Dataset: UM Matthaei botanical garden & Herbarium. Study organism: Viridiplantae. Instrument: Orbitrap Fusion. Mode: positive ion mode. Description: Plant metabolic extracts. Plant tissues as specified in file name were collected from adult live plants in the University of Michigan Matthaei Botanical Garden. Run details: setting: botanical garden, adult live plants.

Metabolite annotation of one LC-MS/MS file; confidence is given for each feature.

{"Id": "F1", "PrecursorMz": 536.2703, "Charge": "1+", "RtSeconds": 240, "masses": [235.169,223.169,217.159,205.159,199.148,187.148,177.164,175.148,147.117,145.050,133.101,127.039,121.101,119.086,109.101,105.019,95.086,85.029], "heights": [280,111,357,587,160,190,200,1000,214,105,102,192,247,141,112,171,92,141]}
Likely formula C24H38O12 ([M+NH4]+, ion C24H42NO12+).
Peak formulas, by exact mass: 85.029 C4H5O2+; 95.086 C7H11+; 105.019 C3H5O4+; 109.101 C8H13+; 119.086 C9H11+; 121.101 C9H13+; 127.039 C6H7O3+; 133.101 C10H13+; 145.050 C6H9O4+; 147.117 C11H15+; 175.148 C13H19+; 177.164 C13H21+; 187.148 C14H19+; 199.148 C15H19+; 205.159 C14H21O+; 217.159 C15H21O+; 223.169 C14H23O2+; 235.169 C15H23O2+

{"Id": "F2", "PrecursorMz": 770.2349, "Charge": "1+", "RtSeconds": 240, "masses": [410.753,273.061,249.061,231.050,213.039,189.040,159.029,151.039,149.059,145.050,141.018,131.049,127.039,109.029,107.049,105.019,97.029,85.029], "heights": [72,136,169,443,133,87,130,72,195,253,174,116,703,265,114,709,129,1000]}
Likely formula C30H40O22 ([M+NH4]+, ion C30H44NO22+).
Peak formulas, by exact mass: 85.029 C4H5O2+; 97.029 C5H5O2+; 105.019 C3H5O4+; 107.049 C7H7O+; 109.029 C6H5O2+; 127.039 C6H7O3+; 131.049 C9H7O+; 141.018 C6H5O4+; 145.050 C6H9O4+; 149.059 C9H9O2+; 151.039 C8H7O3+; 159.029 C6H7O5+; 189.040 C7H9O6+; 231.050 C9H11O7+; 249.061 C9H13O8+; 273.061 C11H13O8+

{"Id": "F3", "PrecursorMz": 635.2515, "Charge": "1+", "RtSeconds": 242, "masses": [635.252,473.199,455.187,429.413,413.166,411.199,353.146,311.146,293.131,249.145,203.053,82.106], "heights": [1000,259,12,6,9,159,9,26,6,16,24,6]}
Likely formula C26H44O16 ([M+Na]+, ion C26H44NaO16+).
Structure candidates for C26H44O16 [M+Na]+, most likely first: CC(CC=CCC(C)C(CC(=O)O)OC1OC(CO)C(O)C(O)C1O)C(CC(=O)O)OC1OC(CO)C(O)C(O)C1O 19%; something else 81%
Peak formulas, by exact mass: 203.053 C6H12NaO6+; 411.199 C19H32NaO8+; 473.199 C20H34NaO11+; 635.252 C26H44NaO16+ (precursor)

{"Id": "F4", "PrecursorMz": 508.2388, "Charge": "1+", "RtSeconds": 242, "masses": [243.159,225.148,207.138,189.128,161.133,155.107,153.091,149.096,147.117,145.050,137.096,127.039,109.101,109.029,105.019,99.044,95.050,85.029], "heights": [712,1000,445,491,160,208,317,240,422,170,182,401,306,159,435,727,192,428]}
Likely formula C22H34O12 ([M+NH4]+, ion C22H38NO12+).
Peak formulas, by exact mass: 85.029 C4H5O2+; 95.050 C6H7O+; 99.044 C5H7O2+; 105.019 C3H5O4+; 109.029 C6H5O2+; 109.101 C8H13+; 127.039 C6H7O3+; 137.096 C9H13O+; 145.050 C6H9O4+; 147.117 C11H15+; 149.096 C10H13O+; 153.091 C9H13O2+; 155.107 C9H15O2+; 161.133 C12H17+; 189.128 C13H17O+; 207.138 C13H19O2+; 225.148 C13H21O3+; 243.159 C13H23O4+

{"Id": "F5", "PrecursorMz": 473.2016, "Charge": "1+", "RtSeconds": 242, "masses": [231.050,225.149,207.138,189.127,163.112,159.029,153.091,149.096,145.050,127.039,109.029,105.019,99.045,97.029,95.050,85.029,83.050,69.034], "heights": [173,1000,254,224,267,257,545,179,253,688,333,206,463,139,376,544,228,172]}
Composition C22H33O11+; not identified further.
Peak formulas, by exact mass: 69.034 C4H5O+; 83.050 C5H7O+; 85.029 C4H5O2+; 95.050 C6H7O+; 97.029 C5H5O2+; 99.045 C5H7O2+; 105.019 C3H5O4+; 109.029 C6H5O2+; 127.039 C6H7O3+; 145.050 C6H9O4+; 149.096 C10H13O+; 153.091 C9H13O2+; 159.029 C6H7O5+; 163.112 C11H15O+; 189.127 C13H17O+; 207.138 C13H19O2+; 225.149 C13H21O3+; 231.050 C9H11O7+

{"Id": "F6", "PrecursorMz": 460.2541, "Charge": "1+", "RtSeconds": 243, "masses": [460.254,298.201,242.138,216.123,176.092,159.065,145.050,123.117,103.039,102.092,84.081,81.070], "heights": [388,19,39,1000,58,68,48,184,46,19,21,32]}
Ion formula probably C22H38NO9+.
Peak formulas, by exact mass: 103.039 C4H7O3+; 123.117 C9H15+; 145.050 C6H9O4+; 159.065 C7H11O4+; 176.092 C7H14NO4+; 216.123 C10H18NO4+; 460.254 C22H38NO9+ (precursor)

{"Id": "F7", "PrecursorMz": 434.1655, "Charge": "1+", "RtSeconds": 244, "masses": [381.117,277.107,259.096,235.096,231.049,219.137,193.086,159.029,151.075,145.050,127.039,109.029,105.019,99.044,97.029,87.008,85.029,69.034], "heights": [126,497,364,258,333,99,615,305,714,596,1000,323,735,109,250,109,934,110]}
Likely formula C18H24O11 ([M+NH4]+, ion C18H28NO11+).
Structure candidates for C18H24O11 [M+NH4]+, most likely first: COc1cc(CCOC2OC(COC(=O)CC(=O)O)C(O)C(O)C2O)ccc1O (in silico) 9%; COc1ccc(CCOC2OC(COC(=O)CC(=O)O)C(O)C(O)C2O)cc1O (in silico) 3%; something else 88%
Peak formulas, by exact mass: 69.034 C4H5O+; 85.029 C4H5O2+; 87.008 C3H3O3+; 97.029 C5H5O2+; 99.044 C5H7O2+; 105.019 C3H5O4+; 109.029 C6H5O2+; 127.039 C6H7O3+; 145.050 C6H9O4+; 151.075 C9H11O2+; 159.029 C6H7O5+; 193.086 C11H13O3+; 235.096 C13H15O4+; 259.096 C15H15O4+; 277.107 C15H17O5+

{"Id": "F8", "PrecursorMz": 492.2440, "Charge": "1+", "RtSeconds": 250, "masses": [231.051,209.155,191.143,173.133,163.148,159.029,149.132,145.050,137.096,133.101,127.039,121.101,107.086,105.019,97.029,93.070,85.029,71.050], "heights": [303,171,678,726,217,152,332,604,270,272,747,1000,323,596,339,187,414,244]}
Likely formula C22H34O11 ([M+NH4]+, ion C22H38NO11+).
Peak formulas, by exact mass: 71.050 C4H7O+; 85.029 C4H5O2+; 93.070 C7H9+; 97.029 C5H5O2+; 105.019 C3H5O4+; 107.086 C8H11+; 121.101 C9H13+; 127.039 C6H7O3+; 133.101 C10H13+; 137.096 C9H13O+; 145.050 C6H9O4+; 149.132 C11H17+; 159.029 C6H7O5+; 163.148 C12H19+; 173.133 C13H17+; 191.143 C13H19O+; 209.155 C13H21O2+; 231.051 C9H11O7+

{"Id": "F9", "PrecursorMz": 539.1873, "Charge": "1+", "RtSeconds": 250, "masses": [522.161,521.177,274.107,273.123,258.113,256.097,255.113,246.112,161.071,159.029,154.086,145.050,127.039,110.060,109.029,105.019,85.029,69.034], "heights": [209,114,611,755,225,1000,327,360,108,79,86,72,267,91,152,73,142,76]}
Ion formula probably C24H31N2O12+.
Peak formulas, by exact mass: 69.034 C4H5O+; 85.029 C4H5O2+; 105.019 C3H5O4+; 109.029 C6H5O2+; 110.060 C6H8NO+; 127.039 C6H7O3+; 145.050 C6H9O4+; 154.086 C8H12NO2+; 159.029 C6H7O5+; 161.071 C9H9N2O+; 246.112 C14H16NO3+; 255.113 C15H15N2O2+; 256.097 C15H14NO3+; 258.113 C15H16NO3+; 273.123 C15H17N2O3+; 274.107 C15H16NO4+; 521.177 C24H29N2O11+ (loss of H2O); 522.161 C24H28NO12+ (loss of NH3)

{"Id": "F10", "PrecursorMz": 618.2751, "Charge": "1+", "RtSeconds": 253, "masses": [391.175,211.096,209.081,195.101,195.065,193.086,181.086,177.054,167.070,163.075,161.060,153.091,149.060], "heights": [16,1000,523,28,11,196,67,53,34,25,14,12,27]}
Likely formula C28H40O14 ([M+NH4]+, ion C28H44NO14+). Class: Lignan glycosides.
Structure candidates for C28H40O14 [M+NH4]+, most likely first: COc1cc(C(OC2OC(CO)C(O)C(O)C2O)C(CO)Oc2c(OC)cc(CCCO)cc2OC)cc(OC)c1O (in silico) 6%; COc1cc(CCCO)cc(OC)c1OC(CO)C(O)c1cc(OC)c(OC2OC(CO)C(O)C(O)C2O)c(OC)c1 (in silico) 4%; COc1cc(C(O)C(COC2OC(CO)C(O)C(O)C2O)Oc2c(OC)cc(CCCO)cc2OC)cc(OC)c1O (in silico) 3%; something else 87%
Peak formulas, by exact mass: 177.054 C10H9O3+; 181.086 C10H13O3+; 193.086 C11H13O3+; 209.081 C11H13O4+; 211.096 C11H15O4+

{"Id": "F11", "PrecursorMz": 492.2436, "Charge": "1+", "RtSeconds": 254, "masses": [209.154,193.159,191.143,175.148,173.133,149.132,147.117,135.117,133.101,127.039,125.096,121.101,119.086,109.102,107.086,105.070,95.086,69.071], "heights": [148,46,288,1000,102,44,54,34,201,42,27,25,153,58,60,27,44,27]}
Likely formula C22H34O11 ([M+NH4]+, ion C22H38NO11+).
Peak formulas, by exact mass: 95.086 C7H11+; 107.086 C8H11+; 109.102 C8H13+; 119.086 C9H11+; 127.039 C6H7O3+; 133.101 C10H13+; 147.117 C11H15+; 149.132 C11H17+; 173.133 C13H17+; 175.148 C13H19+; 191.143 C13H19O+; 193.159 C13H21O+; 209.154 C13H21O2+

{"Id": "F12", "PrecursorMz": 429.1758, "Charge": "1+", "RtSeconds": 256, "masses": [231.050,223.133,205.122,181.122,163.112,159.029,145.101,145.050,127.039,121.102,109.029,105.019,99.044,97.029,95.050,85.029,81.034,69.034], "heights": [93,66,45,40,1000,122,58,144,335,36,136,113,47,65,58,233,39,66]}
Likely formula C20H28O10 ([M+H]+, ion C20H29O10+).
Peak formulas, by exact mass: 69.034 C4H5O+; 85.029 C4H5O2+; 95.050 C6H7O+; 97.029 C5H5O2+; 99.044 C5H7O2+; 105.019 C3H5O4+; 109.029 C6H5O2+; 127.039 C6H7O3+; 145.050 C6H9O4+; 145.101 C11H13+; 159.029 C6H7O5+; 163.112 C11H15O+; 205.122 C13H17O2+; 223.133 C13H19O3+; 231.050 C9H11O7+

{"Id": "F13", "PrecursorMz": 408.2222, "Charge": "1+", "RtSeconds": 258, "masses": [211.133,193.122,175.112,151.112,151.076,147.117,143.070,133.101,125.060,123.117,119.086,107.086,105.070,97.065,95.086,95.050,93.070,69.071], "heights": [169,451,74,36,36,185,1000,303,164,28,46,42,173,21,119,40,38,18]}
Likely formula C18H30O9 ([M+NH4]+, ion C18H34NO9+).
Peak formulas, by exact mass: 95.050 C6H7O+; 95.086 C7H11+; 105.070 C8H9+; 107.086 C8H11+; 119.086 C9H11+; 125.060 C7H9O2+; 133.101 C10H13+; 143.070 C7H11O3+; 147.117 C11H15+; 175.112 C12H15O+; 193.122 C12H17O2+; 211.133 C12H19O3+

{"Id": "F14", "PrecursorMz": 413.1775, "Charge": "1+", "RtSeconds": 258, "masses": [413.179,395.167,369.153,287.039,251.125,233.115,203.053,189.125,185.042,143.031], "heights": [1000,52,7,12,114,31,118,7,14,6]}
Likely formula C18H30O9 ([M+Na]+, ion C18H30NaO9+).
Peak formulas, by exact mass: 143.031 C4H8NaO4+; 185.042 C6H10NaO5+; 189.125 C11H18NaO+; 203.053 C6H12NaO6+; 233.115 C12H18NaO3+; 251.125 C12H20NaO4+; 369.153 C16H26NaO8+ (loss of C2H4O); 395.167 C18H28NaO8+ (loss of H2O); 413.179 C18H30NaO9+ (precursor)

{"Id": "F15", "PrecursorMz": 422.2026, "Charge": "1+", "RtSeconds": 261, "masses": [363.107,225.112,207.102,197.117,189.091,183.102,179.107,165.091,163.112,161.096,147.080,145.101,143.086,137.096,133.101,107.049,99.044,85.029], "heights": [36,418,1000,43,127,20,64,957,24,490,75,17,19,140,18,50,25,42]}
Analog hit: a known compound | CC1=C(COC2OC(CO)C(O)C(O)C2O)C(C(CO)C(=O)O)CC1 | [M+NH4]+ | delta +42.0106 | +C2H2O. 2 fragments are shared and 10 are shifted. Ion C18H32NO10+, neutral C18H28O10. Treat the relationship as a lead only.
Peak formulas, by exact mass: 137.096 C9H13O+; 147.080 C10H11O+; 161.096 C11H13O+; 163.112 C11H15O+; 165.091 C10H13O2+; 179.107 C11H15O2+; 183.102 C10H15O3+; 189.091 C12H13O2+; 207.102 C12H15O3+; 225.112 C12H17O4+

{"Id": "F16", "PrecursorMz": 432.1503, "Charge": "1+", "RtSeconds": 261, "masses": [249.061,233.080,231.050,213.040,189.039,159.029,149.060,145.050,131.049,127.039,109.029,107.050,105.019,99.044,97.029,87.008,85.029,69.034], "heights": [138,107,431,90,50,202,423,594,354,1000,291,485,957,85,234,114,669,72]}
Likely formula C18H22O11 ([M+NH4]+, ion C18H26NO11+). Class: Organooxygen compounds.
Peak formulas, by exact mass: 69.034 C4H5O+; 85.029 C4H5O2+; 87.008 C3H3O3+; 97.029 C5H5O2+; 99.044 C5H7O2+; 105.019 C3H5O4+; 107.050 C7H7O+; 109.029 C6H5O2+; 127.039 C6H7O3+; 131.049 C9H7O+; 145.050 C6H9O4+; 149.060 C9H9O2+; 159.029 C6H7O5+; 189.039 C7H9O6+; 213.040 C9H9O6+; 231.050 C9H11O7+; 233.080 C13H13O4+; 249.061 C9H13O8+

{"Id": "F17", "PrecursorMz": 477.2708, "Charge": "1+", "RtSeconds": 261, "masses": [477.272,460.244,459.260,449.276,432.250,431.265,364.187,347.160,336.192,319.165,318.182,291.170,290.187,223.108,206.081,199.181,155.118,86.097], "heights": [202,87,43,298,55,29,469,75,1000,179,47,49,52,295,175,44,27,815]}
Likely formula C24H36N4O6 ([M+H]+, ion C24H37N4O6+). Class: Carboxylic acids and derivatives.
Peak formulas, by exact mass: 86.097 C5H12N+; 199.181 C11H23N2O+; 206.081 C11H12NO3+; 223.108 C11H15N2O3+; 290.187 C16H24N3O2+; 291.170 C16H23N2O3+; 318.182 C17H24N3O3+; 319.165 C17H23N2O4+; 336.192 C17H26N3O4+; 347.160 C18H23N2O5+; 364.187 C18H26N3O5+; 432.250 C23H34N3O5+ (loss of CH3NO); 449.276 C23H37N4O5+ (loss of CO); 459.260 C24H35N4O5+ (loss of H2O); 460.244 C24H34N3O6+ (loss of NH3); 477.272 C24H37N4O6+ (precursor)

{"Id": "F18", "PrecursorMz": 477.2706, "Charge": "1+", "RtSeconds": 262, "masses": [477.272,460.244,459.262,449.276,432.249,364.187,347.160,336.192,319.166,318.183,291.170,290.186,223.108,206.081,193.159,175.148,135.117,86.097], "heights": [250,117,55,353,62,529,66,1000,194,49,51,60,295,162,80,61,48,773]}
Likely formula C24H36N4O6 ([M+H]+, ion C24H37N4O6+). Class: Carboxylic acids and derivatives.
Peak formulas, by exact mass: 86.097 C5H12N+; 135.117 C10H15+; 175.148 C13H19+; 193.159 C13H21O+; 206.081 C11H12NO3+; 223.108 C11H15N2O3+; 319.166 C17H23N2O4+; 336.192 C17H26N3O4+; 347.160 C18H23N2O5+; 364.187 C18H26N3O5+; 432.249 C23H34N3O5+ (loss of CH3NO); 449.276 C23H37N4O5+ (loss of CO); 459.262 C24H35N4O5+ (loss of H2O); 460.244 C24H34N3O6+ (loss of NH3); 477.272 C24H37N4O6+ (precursor)

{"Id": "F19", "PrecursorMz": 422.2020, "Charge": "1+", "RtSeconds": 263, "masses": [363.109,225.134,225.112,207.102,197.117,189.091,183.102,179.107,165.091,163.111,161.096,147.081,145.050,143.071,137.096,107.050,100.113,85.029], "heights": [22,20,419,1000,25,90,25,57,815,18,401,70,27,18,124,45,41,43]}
Likely formula C18H28O10 ([M+NH4]+, ion C18H32NO10+).
Structure candidates for C18H28O10 [M+NH4]+, most likely first: CC(=CC=CCC(C)C(O)CC(=O)O)C(=O)OC1OC(CO)C(O)C(O)C1O 6%; CC(=CC=CCC(C)C(CC(=O)O)OC1OC(CO)C(O)C(O)C1O)C(=O)O 4%; something else 90%
Peak formulas, by exact mass: 85.029 C4H5O2+; 107.050 C7H7O+; 137.096 C9H13O+; 147.081 C10H11O+; 161.096 C11H13O+; 165.091 C10H13O2+; 179.107 C11H15O2+; 189.091 C12H13O2+; 207.102 C12H15O3+; 225.112 C12H17O4+

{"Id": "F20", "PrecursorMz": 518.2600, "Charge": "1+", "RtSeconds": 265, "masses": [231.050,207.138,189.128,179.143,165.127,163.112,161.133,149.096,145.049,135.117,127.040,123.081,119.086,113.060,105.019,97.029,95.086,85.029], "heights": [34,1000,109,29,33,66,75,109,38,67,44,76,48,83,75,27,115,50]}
Likely formula C24H36O11 ([M+NH4]+, ion C24H40NO11+).
Peak formulas, by exact mass: 85.029 C4H5O2+; 95.086 C7H11+; 105.019 C3H5O4+; 113.060 C6H9O2+; 119.086 C9H11+; 123.081 C8H11O+; 127.040 C6H7O3+; 135.117 C10H15+; 149.096 C10H13O+; 161.133 C12H17+; 163.112 C11H15O+; 189.128 C13H17O+; 207.138 C13H19O2+

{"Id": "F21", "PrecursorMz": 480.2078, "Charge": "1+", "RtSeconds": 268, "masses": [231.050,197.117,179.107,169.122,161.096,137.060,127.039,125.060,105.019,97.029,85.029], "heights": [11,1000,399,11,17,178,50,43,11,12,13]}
Likely formula C20H30O12 ([M+NH4]+, ion C20H34NO12+).
Peak formulas, by exact mass: 125.060 C7H9O2+; 127.039 C6H7O3+; 137.060 C8H9O2+; 179.107 C11H15O2+; 197.117 C11H17O3+

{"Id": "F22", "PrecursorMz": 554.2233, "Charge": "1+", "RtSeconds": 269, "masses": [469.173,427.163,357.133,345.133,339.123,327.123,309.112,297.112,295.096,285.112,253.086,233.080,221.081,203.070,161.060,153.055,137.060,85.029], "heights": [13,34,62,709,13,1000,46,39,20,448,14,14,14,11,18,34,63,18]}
Likely formula C26H32O12 ([M+NH4]+, ion C26H36NO12+). Class: 2-arylbenzofuran flavonoids.
Peak formulas, by exact mass: 137.060 C8H9O2+; 285.112 C17H17O4+; 327.123 C19H19O5+; 345.133 C19H21O6+; 357.133 C20H21O6+

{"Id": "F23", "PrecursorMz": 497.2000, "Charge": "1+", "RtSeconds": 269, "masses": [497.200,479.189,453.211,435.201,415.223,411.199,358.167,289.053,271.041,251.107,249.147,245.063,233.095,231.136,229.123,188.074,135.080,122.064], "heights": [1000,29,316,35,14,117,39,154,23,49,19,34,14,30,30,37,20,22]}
Likely formula C22H34O11 ([M+Na]+, ion C22H34NaO11+).
Peak formulas, by exact mass: 135.080 C9H11O+; 229.123 C15H17O2+; 231.136 C13H20NaO2+; 245.063 C8H14NaO7+; 249.147 C13H22NaO3+; 251.107 C17H15O2+; 289.053 C9H14NaO9+; 411.199 C19H32NaO8+ (loss of C3H2O3); 435.201 C21H32NaO8+ (loss of CH2O3); 453.211 C21H34NaO9+ (loss of CO2); 479.189 C22H32NaO10+ (loss of H2O); 497.200 C22H34NaO11+ (precursor)

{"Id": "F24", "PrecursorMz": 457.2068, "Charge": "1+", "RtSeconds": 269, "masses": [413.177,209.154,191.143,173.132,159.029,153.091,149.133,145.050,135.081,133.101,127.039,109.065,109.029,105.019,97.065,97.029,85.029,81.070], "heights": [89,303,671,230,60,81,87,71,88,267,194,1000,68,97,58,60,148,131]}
Likely formula C22H32O10 ([M+H]+, ion C22H33O10+).
Structure candidates for C22H32O10 [M+H]+, most likely first: CC1=CC(=O)CC(C)(C)C1C=CC(C)OC1OC(COC(=O)CC(=O)O)C(O)C(O)C1O (in silico) 8%; CC(=O)C=CC1=C(C)CC(OC2OC(COC(=O)CC(=O)O)C(O)C(O)C2O)CC1(C)C (in silico) 4%; something else 88%
Peak formulas, by exact mass: 81.070 C6H9+; 85.029 C4H5O2+; 97.029 C5H5O2+; 97.065 C6H9O+; 105.019 C3H5O4+; 109.029 C6H5O2+; 109.065 C7H9O+; 127.039 C6H7O3+; 133.101 C10H13+; 135.081 C9H11O+; 145.050 C6H9O4+; 149.133 C11H17+; 153.091 C9H13O2+; 159.029 C6H7O5+; 173.132 C13H17+; 191.143 C13H19O+; 209.154 C13H21O2+

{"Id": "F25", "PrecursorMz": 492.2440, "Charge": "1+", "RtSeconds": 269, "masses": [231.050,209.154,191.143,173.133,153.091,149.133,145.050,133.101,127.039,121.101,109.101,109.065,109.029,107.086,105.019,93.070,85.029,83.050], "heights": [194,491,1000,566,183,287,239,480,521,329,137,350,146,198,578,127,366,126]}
Likely formula C22H34O11 ([M+NH4]+, ion C22H38NO11+).
Peak formulas, by exact mass: 83.050 C5H7O+; 85.029 C4H5O2+; 93.070 C7H9+; 105.019 C3H5O4+; 107.086 C8H11+; 109.029 C6H5O2+; 109.065 C7H9O+; 109.101 C8H13+; 121.101 C9H13+; 127.039 C6H7O3+; 133.101 C10H13+; 145.050 C6H9O4+; 149.133 C11H17+; 153.091 C9H13O2+; 173.133 C13H17+; 191.143 C13H19O+; 209.154 C13H21O2+; 231.050 C9H11O7+

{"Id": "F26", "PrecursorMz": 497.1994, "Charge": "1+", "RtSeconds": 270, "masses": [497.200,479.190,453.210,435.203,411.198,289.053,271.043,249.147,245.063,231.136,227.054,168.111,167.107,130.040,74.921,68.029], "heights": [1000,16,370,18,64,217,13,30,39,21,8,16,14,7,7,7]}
Likely formula C22H34O11 ([M+Na]+, ion C22H34NaO11+).
Peak formulas, by exact mass: 231.136 C13H20NaO2+; 245.063 C8H14NaO7+; 249.147 C13H22NaO3+; 289.053 C9H14NaO9+; 453.210 C21H34NaO9+ (loss of CO2); 479.190 C22H32NaO10+ (loss of H2O); 497.200 C22H34NaO11+ (precursor)

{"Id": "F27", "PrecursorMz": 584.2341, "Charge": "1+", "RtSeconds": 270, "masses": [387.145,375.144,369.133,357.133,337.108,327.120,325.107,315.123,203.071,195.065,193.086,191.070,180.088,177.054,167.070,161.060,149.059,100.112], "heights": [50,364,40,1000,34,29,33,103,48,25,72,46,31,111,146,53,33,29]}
Likely formula C27H34O13 ([M+NH4]+, ion C27H38NO13+).
Peak formulas, by exact mass: 161.060 C10H9O2+; 167.070 C9H11O3+; 177.054 C10H9O3+; 191.070 C11H11O3+; 193.086 C11H13O3+; 203.071 C12H11O3+; 315.123 C18H19O5+; 357.133 C20H21O6+; 375.144 C20H23O7+; 387.145 C21H23O7+

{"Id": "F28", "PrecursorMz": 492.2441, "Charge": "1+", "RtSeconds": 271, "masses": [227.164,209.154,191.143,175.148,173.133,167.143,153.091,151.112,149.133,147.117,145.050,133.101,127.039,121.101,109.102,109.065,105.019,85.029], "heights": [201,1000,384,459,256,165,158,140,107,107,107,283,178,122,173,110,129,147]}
Likely formula C22H34O11 ([M+NH4]+, ion C22H38NO11+).
Peak formulas, by exact mass: 85.029 C4H5O2+; 105.019 C3H5O4+; 109.065 C7H9O+; 109.102 C8H13+; 121.101 C9H13+; 127.039 C6H7O3+; 133.101 C10H13+; 145.050 C6H9O4+; 147.117 C11H15+; 149.133 C11H17+; 151.112 C10H15O+; 153.091 C9H13O2+; 167.143 C11H19O+; 173.133 C13H17+; 175.148 C13H19+; 191.143 C13H19O+; 209.154 C13H21O2+; 227.164 C13H23O3+

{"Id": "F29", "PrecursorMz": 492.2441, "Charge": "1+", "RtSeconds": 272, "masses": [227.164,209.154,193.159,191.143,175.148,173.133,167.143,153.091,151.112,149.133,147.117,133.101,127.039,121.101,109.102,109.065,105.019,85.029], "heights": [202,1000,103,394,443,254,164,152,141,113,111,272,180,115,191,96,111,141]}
Likely formula C22H34O11 ([M+NH4]+, ion C22H38NO11+).
Peak formulas, by exact mass: 85.029 C4H5O2+; 105.019 C3H5O4+; 109.065 C7H9O+; 109.102 C8H13+; 121.101 C9H13+; 127.039 C6H7O3+; 133.101 C10H13+; 147.117 C11H15+; 149.133 C11H17+; 151.112 C10H15O+; 153.091 C9H13O2+; 167.143 C11H19O+; 173.133 C13H17+; 175.148 C13H19+; 191.143 C13H19O+; 193.159 C13H21O+; 209.154 C13H21O2+; 227.164 C13H23O3+
